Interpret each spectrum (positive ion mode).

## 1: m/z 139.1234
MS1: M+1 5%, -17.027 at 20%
139.1235 100% (C8H15N2+ precursor)
98.0966 5% (C6H12N+)
97.0764 5% (C5H9N2+)
111.0921 5% (C6H11N2+)
70.0653 3% (C4H8N+)
112.0827 3%
85.9119 2%
79.0189 2%
110.0836 2%
Which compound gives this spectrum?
Ion formula C8H15N2+; adduct and structure open. Confidence 1.00. Retention 0.3 min. CE 30.

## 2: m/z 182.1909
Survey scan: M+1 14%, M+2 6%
182.1909 100% (C12H24N+ precursor)
100.1123 9% (C6H14N+)
83.0857 7% (C6H11+)
139.1239 3%
87.9978 1%
Identity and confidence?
Ion formula C12H24N+; adduct and structure open. Confidence 1.00. Retention 0.3 min. CE 30.

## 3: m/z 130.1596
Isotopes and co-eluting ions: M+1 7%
130.1595 100% (C8H20N+ precursor)
88.1124 78% (C5H14N+)
What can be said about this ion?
Ion formula C8H20N+; adduct and structure open. Class: Organonitrogen compounds. Confidence 1.00. Retention 0.3 min. CE 30.

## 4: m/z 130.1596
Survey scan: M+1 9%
130.1595 100% (C8H20N+ precursor)
88.1124 70% (C5H14N+)
74.0968 3% (C4H12N+)
Which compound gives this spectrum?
Ion formula C8H20N+; adduct and structure open. Class: Organonitrogen compounds. Confidence 1.00. Retention 0.2 min. CE 30.

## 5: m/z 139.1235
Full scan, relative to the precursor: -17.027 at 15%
139.1234 100% (C8H15N2+ precursor)
111.0920 5% (C6H11N2+)
98.0967 4% (C6H12N+)
97.0771 2% (C5H9N2+)
137.0016 2%
What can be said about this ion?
Ion formula C8H15N2+; adduct and structure open. Confidence 0.99. Retention 0.2 min. CE 30.

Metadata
Source: Homo sapiens
Instrument: Thermo Q Exactive Plus Orbitrap
This injection: time: time point 5; material: jejunum lumen supernatant; method: CSH, positive mode; factor: Time point 5
Study: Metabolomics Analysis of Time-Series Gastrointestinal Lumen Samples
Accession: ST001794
